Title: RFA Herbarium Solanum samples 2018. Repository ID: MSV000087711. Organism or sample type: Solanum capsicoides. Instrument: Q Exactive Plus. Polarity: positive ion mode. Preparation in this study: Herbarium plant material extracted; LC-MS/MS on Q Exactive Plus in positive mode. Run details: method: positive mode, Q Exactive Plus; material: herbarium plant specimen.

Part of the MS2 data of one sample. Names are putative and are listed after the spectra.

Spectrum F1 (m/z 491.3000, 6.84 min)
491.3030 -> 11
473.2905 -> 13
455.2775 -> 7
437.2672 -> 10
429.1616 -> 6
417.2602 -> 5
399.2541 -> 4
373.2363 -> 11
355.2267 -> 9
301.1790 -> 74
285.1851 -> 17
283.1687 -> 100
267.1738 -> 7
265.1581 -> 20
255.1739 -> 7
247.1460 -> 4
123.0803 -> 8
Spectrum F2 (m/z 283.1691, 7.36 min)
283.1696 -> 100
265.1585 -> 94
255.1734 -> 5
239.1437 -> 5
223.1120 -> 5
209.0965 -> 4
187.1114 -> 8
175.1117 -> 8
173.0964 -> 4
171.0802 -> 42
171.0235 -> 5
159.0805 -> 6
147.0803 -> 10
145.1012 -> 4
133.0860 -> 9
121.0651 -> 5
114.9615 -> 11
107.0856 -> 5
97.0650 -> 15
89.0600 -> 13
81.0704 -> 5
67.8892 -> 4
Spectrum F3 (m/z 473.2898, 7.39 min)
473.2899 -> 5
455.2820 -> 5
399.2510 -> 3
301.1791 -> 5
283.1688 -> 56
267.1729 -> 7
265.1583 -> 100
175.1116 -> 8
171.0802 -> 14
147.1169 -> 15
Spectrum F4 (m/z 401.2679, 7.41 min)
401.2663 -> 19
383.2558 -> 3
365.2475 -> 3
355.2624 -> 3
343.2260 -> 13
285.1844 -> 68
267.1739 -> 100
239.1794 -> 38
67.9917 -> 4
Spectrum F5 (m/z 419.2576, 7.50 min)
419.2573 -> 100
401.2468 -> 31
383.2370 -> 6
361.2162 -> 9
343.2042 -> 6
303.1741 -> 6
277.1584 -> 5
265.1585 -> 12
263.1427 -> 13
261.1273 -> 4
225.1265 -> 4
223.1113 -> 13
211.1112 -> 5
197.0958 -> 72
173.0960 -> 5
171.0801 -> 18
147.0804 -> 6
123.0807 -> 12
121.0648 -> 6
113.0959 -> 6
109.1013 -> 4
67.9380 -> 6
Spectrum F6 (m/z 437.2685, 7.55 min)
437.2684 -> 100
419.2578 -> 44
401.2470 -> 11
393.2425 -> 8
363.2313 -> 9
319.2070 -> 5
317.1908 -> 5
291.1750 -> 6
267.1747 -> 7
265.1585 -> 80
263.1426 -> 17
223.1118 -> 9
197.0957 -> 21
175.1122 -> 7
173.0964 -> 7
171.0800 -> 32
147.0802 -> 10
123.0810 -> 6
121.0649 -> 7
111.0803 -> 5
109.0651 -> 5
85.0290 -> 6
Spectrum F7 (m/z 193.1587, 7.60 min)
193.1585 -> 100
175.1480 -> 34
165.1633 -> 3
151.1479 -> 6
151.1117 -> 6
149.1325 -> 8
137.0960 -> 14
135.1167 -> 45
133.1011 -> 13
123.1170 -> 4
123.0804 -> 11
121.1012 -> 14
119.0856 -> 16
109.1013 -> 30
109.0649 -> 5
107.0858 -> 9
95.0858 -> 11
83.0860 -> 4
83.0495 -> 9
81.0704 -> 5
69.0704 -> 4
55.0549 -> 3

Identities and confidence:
F1 (491.3000): The ion is C28H43O7+.
Annotated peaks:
- m/z 123.0803 C8H11O+
- m/z 255.1739 C18H23O+
- m/z 265.1581 C19H21O+
- m/z 267.1738 C19H23O+
- m/z 283.1687 C19H23O2+
- m/z 285.1851 C19H25O2+
- m/z 301.1790 C19H25O3+ (C9H18O4 lost)
- m/z 355.2267 C23H31O3+ (C5H12O4 lost)
- m/z 373.2363 C23H33O4+ (C5H10O3 lost)
- m/z 399.2541 C25H35O4+ (C3H8O3 lost)
- m/z 437.2672 C28H37O4+ (3 H2O lost)
- m/z 473.2905 C28H41O6+ (H2O lost)
- m/z 491.3030 C28H43O7+ (precursor)
F2 (283.1691): The ion is C19H23O2+. Possibly an in-source product of F3.
Annotated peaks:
- m/z 81.0704 C6H9+
- m/z 97.0650 C6H9O+ (C13H14O lost)
- m/z 107.0856 C8H11+ (C11H12O2 lost)
- m/z 121.0651 C8H9O+ (C11H14O lost)
- m/z 145.1012 C11H13+ (C8H10O2 lost)
- m/z 147.0803 C10H11O+ (C9H12O lost)
- m/z 159.0805 C11H11O+ (C8H12O lost)
- m/z 171.0802 C12H11O+ (C7H12O lost)
- m/z 173.0964 C12H13O+ (C7H10O lost)
- m/z 175.1117 C12H15O+ (C7H8O lost)
- m/z 187.1114 C13H15O+ (C6H8O lost)
- m/z 223.1120 C16H15O+ (C3H8O lost)
- m/z 239.1437 C17H19O+ (C2H4O lost)
- m/z 255.1734 C18H23O+ (CO lost)
- m/z 265.1585 C19H21O+ (H2O lost)
- m/z 283.1696 C19H23O2+ (precursor)
F3 (473.2898): The ion is C28H41O6+. Class: Steroids and steroid derivatives.
Annotated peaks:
- m/z 147.1169 C11H15+
- m/z 171.0802 C12H11O+
- m/z 175.1116 C12H15O+
- m/z 265.1583 C19H21O+
- m/z 283.1688 C19H23O2+ (C9H18O4 lost)
- m/z 301.1791 C19H25O3+ (C9H16O3 lost)
- m/z 473.2899 C28H41O6+ (precursor)
F4 (401.2679): The ion is C25H37O4+.
Annotated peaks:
- m/z 239.1794 C18H23+ (C7H14O4 lost)
- m/z 267.1739 C19H23O+ (C6H14O3 lost)
- m/z 285.1844 C19H25O2+ (C6H12O2 lost)
- m/z 343.2260 C22H31O3+ (C3H6O lost)
- m/z 401.2663 C25H37O4+ (precursor)
F5 (419.2576): The ion is C28H35O3+. Possibly an in-source product of F6.
Annotated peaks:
- m/z 109.1013 C8H13+
- m/z 113.0959 C7H13O+
- m/z 121.0648 C8H9O+
- m/z 123.0807 C8H11O+
- m/z 147.0804 C10H11O+
- m/z 171.0801 C12H11O+
- m/z 173.0960 C12H13O+
- m/z 197.0958 C14H13O+
- m/z 211.1112 C15H15O+
- m/z 223.1113 C16H15O+ (C12H20O2 lost)
- m/z 225.1265 C16H17O+ (C12H18O2 lost)
- m/z 261.1273 C19H17O+ (C9H18O2 lost)
- m/z 263.1427 C19H19O+ (C9H16O2 lost)
- m/z 265.1585 C19H21O+ (C9H14O2 lost)
- m/z 277.1584 C20H21O+ (C8H14O2 lost)
- m/z 303.1741 C22H23O+ (C6H12O2 lost)
- m/z 361.2162 C25H29O2+ (C3H6O lost)
- m/z 383.2370 C28H31O+ (2 H2O lost)
- m/z 401.2468 C28H33O2+ (H2O lost)
- m/z 419.2573 C28H35O3+ (precursor)
F6 (437.2685): The ion is C28H37O4+.
Annotated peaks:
- m/z 85.0290 C4H5O2+
- m/z 109.0651 C7H9O+
- m/z 111.0803 C7H11O+
- m/z 121.0649 C8H9O+
- m/z 123.0810 C8H11O+
- m/z 147.0802 C10H11O+
- m/z 171.0800 C12H11O+
- m/z 173.0964 C12H13O+
- m/z 175.1122 C12H15O+
- m/z 197.0957 C14H13O+
- m/z 223.1118 C16H15O+
- m/z 263.1426 C19H19O+ (C9H18O3 lost)
- m/z 265.1585 C19H21O+ (C9H16O3 lost)
- m/z 267.1747 C19H23O+ (C9H14O3 lost)
- m/z 291.1750 C21H23O+ (C7H14O3 lost)
- m/z 317.1908 C23H25O+ (C5H12O3 lost)
- m/z 363.2313 C25H31O2+ (C3H6O2 lost)
- m/z 393.2425 C26H33O3+ (C2H4O lost)
- m/z 401.2470 C28H33O2+ (2 H2O lost)
- m/z 419.2578 C28H35O3+ (H2O lost)
- m/z 437.2684 C28H37O4+ (precursor)
F7 (193.1587): The ion is C13H21O+.
Annotated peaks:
- m/z 55.0549 C4H7+ (C9H14O lost)
- m/z 69.0704 C5H9+ (C8H12O lost)
- m/z 81.0704 C6H9+ (C7H12O lost)
- m/z 83.0495 C5H7O+ (C8H14 lost)
- m/z 83.0860 C6H11+ (C7H10O lost)
- m/z 95.0858 C7H11+ (C6H10O lost)
- m/z 107.0858 C8H11+ (C5H10O lost)
- m/z 109.0649 C7H9O+ (C6H12 lost)
- m/z 109.1013 C8H13+ (C5H8O lost)
- m/z 119.0856 C9H11+ (C4H10O lost)
- m/z 123.0804 C8H11O+ (C5H10 lost)
- m/z 123.1170 C9H15+ (C4H6O lost)
- m/z 133.1011 C10H13+ (C3H8O lost)
- m/z 135.1167 C10H15+ (C3H6O lost)
- m/z 137.0960 C9H13O+ (C4H8 lost)
- m/z 149.1325 C11H17+ (C2H4O lost)
- m/z 151.1117 C10H15O+ (C3H6 lost)
- m/z 151.1479 C11H19+ (C2H2O lost)
- m/z 165.1633 C12H21+ (CO lost)
- m/z 175.1480 C13H19+ (H2O lost)
- m/z 193.1585 C13H21O+ (precursor)
